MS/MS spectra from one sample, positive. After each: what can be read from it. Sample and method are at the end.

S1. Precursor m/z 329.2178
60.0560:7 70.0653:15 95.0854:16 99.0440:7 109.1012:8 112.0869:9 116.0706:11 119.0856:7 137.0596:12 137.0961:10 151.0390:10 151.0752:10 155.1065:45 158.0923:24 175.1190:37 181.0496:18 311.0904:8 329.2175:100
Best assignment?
C15H29N4O4+; most likely C15H28N4O4 as [M+H]+. No structure assigned. Class: Carboxylic acids and derivatives. Retention 136 s.

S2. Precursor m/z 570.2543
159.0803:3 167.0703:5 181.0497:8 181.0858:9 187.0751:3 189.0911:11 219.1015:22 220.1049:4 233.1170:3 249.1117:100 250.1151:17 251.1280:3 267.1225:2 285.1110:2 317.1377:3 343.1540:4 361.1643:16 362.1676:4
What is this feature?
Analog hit: Isolariciresinol 9'-O-glucoside | COc1cc(C2c3cc(O)c(OC)cc3CC(CO)C2COC2OC(CO)C(O)C(O)C2O)ccc1O | [M+NH4]+ | delta +30.0106 | +CH2O. Formula C27H36O12, [M+NH4]+. The link is tentative. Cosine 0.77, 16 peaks. Retention 146 s.

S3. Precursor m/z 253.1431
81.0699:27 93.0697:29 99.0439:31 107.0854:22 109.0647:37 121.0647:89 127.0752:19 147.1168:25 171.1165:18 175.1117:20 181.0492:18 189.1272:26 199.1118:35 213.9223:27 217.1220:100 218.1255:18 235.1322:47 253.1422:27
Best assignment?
The ion is C14H21O4+. Retention 140 s.

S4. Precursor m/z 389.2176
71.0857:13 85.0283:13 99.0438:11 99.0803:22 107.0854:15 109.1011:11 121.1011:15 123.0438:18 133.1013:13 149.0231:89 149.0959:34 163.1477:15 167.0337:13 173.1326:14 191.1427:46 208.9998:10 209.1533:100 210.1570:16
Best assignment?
C19H33O8+; most likely C19H32O8 as [M+H]+. No structure assigned. Retention 130 s.

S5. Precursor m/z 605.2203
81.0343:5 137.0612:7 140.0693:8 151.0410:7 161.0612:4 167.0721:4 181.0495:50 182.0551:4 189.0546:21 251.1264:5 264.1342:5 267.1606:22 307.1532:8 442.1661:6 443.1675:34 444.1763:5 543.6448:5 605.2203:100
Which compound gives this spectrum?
C28H38NaO13+; most likely C28H38O13 as [M+Na]+. No structure assigned. Retention 146 s.
Structure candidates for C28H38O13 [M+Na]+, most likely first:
  Lyoniresinol 9'-glucoside, COc1cc(C2c3c(cc(OC)c(O)c3OC)CC(CO)C2COC2OC(CO)C(O)C(O)C2O)cc(OC)c1O, p=0.17
  Tortoside B (Manglieside E), COc1cc(C2OCC(Cc3cc(OC)c(OC4OC(CO)C(O)C(O)C4O)c(OC)c3)C2CO)cc(OC)c1O, p=0.13
  5,5'-Dimethoxylariciresinol 4-O-glucoside, COc1cc(CC2COC(c3cc(OC)c(OC4OC(CO)C(O)C(O)C4O)c(OC)c3)C2CO)cc(OC)c1O, p=0.05
  COc1cc(C2CC(CO)C(Cc3cc(OC)c(OC4OC(CO)C(O)C(O)C4O)c(OC)c3)O2)cc(OC)c1O, p=0.05
  COc1cc(C2OCC(Cc3ccc(OC)c(OC4OC(CO)C(O)C(O)C4O)c3OC)C2CO)cc(OC)c1O, p=0.04
  other, p=0.56

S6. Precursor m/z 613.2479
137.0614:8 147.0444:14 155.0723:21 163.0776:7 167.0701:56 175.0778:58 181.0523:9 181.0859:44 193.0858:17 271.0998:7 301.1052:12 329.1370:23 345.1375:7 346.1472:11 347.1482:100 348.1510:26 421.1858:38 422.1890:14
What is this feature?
C29H41O14+; most likely C29H40O14 as [M+H]+. No structure assigned. Class: 2-arylbenzofuran flavonoids. Retention 128 s.

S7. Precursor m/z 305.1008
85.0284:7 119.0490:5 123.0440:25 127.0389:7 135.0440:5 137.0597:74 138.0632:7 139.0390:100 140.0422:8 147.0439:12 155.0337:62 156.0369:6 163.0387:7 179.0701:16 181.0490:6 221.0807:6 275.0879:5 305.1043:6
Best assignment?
The ion is C16H17O6+. Retention 118 s.

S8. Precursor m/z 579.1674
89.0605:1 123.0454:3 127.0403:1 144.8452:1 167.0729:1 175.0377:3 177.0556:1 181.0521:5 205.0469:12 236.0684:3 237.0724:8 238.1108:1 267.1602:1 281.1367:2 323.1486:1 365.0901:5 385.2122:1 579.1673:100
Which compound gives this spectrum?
C25H32NaO14+; most likely C25H32O14 as [M+Na]+. No structure assigned. Class: Tannins. Retention 123 s.
Structure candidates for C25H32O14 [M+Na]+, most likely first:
  COc1cc(C(O)C(O)CO)ccc1OC1OC(COC(=O)c2cc(OC)c(O)c(OC)c2)C(O)C(O)C1O (in silico), p=0.15
  COc1cc(C(=O)OCC2OC(Oc3c(OC)cc(C(O)CO)cc3OC)C(O)C(O)C2O)cc(OC)c1O (in silico), p=0.03
  other, p=0.82

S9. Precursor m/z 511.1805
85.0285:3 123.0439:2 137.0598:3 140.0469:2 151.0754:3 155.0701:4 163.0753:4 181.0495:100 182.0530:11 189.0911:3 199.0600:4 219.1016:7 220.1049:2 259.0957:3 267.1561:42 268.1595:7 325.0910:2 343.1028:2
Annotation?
The ion is C24H31O12+. Class: Tannins. Retention 151 s.

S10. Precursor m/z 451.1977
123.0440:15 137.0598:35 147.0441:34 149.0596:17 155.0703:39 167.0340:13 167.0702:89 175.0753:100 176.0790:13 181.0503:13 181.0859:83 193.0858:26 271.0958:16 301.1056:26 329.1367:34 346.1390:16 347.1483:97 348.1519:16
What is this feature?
C23H31O9+; most likely C23H30O9 as [M+H]+. No structure assigned. Retention 127 s.

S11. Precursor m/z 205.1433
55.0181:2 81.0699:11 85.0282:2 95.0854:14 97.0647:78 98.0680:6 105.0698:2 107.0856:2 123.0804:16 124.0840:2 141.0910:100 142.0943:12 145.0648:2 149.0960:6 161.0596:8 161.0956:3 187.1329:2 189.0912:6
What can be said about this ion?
C10H21O4+; most likely C10H20O4 as [M+H]+. No structure assigned. Retention 135 s.

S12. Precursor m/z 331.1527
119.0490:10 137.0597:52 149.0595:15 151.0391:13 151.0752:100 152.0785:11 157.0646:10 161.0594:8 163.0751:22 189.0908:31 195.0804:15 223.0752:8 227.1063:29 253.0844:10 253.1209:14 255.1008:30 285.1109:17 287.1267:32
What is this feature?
The ion is C19H23O5+. Retention 143 s.

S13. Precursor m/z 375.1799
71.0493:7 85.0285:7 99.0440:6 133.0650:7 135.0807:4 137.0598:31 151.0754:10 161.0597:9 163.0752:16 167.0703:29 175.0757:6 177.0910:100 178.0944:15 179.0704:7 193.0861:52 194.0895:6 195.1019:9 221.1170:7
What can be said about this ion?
C21H27O6+; most likely C21H26O6 as [M+H]+. No structure assigned. Retention 156 s.
Structure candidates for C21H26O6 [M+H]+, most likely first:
  Hexahydrocurcumin, COc1cc(CCC(=O)CC(O)CCc2ccc(O)c(OC)c2)ccc1O, p=0.05
  CC=Cc1cc(OC)c(O)c(C(CO)Cc2cc(OC)c(O)c(OC)c2)c1, p=0.04
  COc1cc(C2Oc3c(OC)cc(CCCO)cc3C2C)cc(OC)c1O (in silico), p=0.04
  other, p=0.87

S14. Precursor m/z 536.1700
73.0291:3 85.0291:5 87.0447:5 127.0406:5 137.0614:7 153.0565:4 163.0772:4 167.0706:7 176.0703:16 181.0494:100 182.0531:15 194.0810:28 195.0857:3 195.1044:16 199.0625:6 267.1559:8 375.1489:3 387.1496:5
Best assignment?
The ion is C25H30NO12+. Class: Tannins. Retention 132 s.

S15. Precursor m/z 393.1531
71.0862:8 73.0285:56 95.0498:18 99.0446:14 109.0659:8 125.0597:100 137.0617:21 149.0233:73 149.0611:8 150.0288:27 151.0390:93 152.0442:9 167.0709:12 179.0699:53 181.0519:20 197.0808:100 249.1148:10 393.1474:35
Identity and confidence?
The ion is C20H25O8+. Class: Organooxygen compounds. Retention 125 s.

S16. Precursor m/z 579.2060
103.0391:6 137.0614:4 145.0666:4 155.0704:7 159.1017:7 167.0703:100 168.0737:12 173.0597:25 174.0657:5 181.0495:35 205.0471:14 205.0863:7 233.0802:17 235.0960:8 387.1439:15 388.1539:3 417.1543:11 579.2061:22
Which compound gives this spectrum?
The ion is C28H35O13+. Class: Lignan glycosides. Retention 145 s.
Structure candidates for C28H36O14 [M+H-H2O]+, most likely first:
  COc1cc(C2OCC3(OC4OC(CO)C(O)C(O)C4O)C(c4cc(OC)c(O)c(OC)c4)OCC23)cc(OC)c1O, p=0.15
  other, p=0.85

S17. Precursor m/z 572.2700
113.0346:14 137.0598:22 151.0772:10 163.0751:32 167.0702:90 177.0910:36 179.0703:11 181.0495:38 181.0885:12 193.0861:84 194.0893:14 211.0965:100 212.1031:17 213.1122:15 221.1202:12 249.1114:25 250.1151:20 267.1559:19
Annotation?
C27H42NO12+; most likely C27H38O12 as [M+NH4]+. No structure assigned. Retention 150 s.
Structure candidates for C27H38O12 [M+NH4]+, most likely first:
  Ssioriside, COc1cc(CC(CO)C(COC2OCC(O)C(O)C2O)Cc2cc(OC)c(O)c(OC)c2)cc(OC)c1O, p=0.11
  other, p=0.89

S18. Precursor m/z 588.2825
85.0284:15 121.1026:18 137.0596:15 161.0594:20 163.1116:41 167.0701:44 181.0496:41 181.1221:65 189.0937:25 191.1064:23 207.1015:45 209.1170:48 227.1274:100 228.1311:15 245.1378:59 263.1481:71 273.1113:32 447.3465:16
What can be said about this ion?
The ion is C24H46NO15+. Retention 124 s.

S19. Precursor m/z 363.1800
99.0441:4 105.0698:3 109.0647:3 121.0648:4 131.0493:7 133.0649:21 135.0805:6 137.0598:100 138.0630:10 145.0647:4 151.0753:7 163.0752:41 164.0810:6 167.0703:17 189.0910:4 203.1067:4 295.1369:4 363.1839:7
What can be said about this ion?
The ion is C20H27O6+. Retention 151 s.

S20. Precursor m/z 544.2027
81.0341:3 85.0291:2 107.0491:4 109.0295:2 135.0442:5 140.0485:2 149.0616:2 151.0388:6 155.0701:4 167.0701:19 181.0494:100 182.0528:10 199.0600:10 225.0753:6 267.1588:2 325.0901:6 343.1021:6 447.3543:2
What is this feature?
C24H34NO13+; most likely C24H30O13 as [M+NH4]+. No structure assigned. Class: Tannins. Retention 130 s.
Structure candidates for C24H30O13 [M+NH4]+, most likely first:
  COc1cc(C(=O)OCC2OC(Oc3c(OC)cc(CO)cc3OC)C(O)C(O)C2O)cc(OC)c1O (in silico), p=0.18
  COc1cc(COC2OC(COC(=O)c3cc(OC)c(O)c(OC)c3)C(O)C(O)C2O)cc(OC)c1O (in silico), p=0.03
  other, p=0.79

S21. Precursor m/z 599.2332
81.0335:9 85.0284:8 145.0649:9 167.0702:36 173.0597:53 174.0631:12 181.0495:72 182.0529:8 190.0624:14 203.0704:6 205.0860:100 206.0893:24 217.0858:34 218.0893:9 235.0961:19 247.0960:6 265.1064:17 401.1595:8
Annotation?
C28H39O14+; most likely C28H38O14 as [M+H]+. No structure assigned. Class: Lignan glycosides. Retention 155 s.

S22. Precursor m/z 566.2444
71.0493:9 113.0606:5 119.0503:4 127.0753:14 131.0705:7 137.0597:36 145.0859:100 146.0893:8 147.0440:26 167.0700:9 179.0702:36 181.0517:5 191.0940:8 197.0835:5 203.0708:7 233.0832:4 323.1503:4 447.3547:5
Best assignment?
C24H40NO14+; most likely C24H36O14 as [M+NH4]+. No structure assigned. Retention 127 s.

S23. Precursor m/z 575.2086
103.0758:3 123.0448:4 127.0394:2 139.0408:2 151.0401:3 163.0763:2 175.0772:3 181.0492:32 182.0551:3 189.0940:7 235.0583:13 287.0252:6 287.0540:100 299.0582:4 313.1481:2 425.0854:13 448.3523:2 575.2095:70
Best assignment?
C27H36NaO12+; most likely C27H36O12 as [M+Na]+. No structure assigned. Retention 136 s.
Structure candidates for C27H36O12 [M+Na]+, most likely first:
  Lyoniside, COc1cc(C2c3c(cc(OC)c(O)c3OC)CC(CO)C2COC2OCC(O)C(O)C2O)cc(OC)c1O, p=0.09
  COc1cc(C2c3c(cc(OC)c(O)c3OC)CC(CO)C2COC2OC(CO)C(O)C(O)C2O)ccc1O, p=0.04
  other, p=0.87

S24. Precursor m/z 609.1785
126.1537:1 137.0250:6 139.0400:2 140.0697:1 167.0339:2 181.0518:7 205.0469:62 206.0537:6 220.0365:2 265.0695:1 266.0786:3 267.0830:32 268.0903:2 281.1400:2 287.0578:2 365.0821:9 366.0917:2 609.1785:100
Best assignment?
C26H34NaO15+; most likely C26H34O15 as [M+Na]+. No structure assigned. Class: Tannins. Retention 116 s.
Structure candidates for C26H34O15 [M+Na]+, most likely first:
  COc1cc(C(=O)OCC2OC(OC(CO)C(O)c3cc(OC)c(O)c(OC)c3)C(O)C(O)C2O)cc(OC)c1O, p=0.22
  COc1cc(C(=O)OCC2OC(Oc3c(OC)cc(C(O)C(O)CO)cc3OC)C(O)C(O)C2O)cc(OC)c1O (in silico), p=0.15
  other, p=0.63

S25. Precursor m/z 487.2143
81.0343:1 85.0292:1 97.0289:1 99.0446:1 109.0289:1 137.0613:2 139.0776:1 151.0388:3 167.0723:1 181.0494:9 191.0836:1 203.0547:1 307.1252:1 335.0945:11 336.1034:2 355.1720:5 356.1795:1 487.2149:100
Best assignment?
C21H36NaO11+; most likely C21H36O11 as [M+Na]+. No structure assigned. Retention 145 s.

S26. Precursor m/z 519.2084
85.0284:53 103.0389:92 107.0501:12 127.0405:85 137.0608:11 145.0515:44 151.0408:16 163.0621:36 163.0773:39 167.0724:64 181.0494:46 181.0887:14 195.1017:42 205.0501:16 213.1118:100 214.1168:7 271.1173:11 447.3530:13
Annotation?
C23H35O13+; most likely C23H34O13 as [M+H]+. No structure assigned. Retention 126 s.

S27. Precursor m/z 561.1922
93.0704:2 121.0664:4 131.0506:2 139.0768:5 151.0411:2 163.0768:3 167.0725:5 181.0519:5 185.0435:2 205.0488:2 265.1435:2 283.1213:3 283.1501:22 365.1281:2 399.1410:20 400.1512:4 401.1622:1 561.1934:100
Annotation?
C26H34NaO12+; most likely C26H34O12 as [M+Na]+. No structure assigned. Retention 119 s.

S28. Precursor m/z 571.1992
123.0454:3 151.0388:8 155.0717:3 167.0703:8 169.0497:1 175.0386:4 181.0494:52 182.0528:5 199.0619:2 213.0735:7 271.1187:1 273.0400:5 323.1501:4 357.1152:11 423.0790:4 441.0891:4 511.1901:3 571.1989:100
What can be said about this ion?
C24H36NaO14+; most likely C24H36O14 as [M+Na]+. No structure assigned. This ion alone may not settle the call. Retention 126 s.

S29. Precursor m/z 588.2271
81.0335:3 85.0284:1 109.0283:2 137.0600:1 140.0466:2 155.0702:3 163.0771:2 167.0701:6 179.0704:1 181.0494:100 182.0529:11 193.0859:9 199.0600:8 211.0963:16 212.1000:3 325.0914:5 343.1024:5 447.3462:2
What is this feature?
The ion is C24H39NNaO14+. This ion alone may not settle the call. Retention 132 s.

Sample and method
Source: Homo sapiens
Instrument: Q Exactive
Preparation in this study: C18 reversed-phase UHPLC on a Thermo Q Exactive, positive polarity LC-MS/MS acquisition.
Material: feces
Method: C18 RP-UHPLC, positive mode, Q Exactive
Study: ONR HumanStudy
Accession: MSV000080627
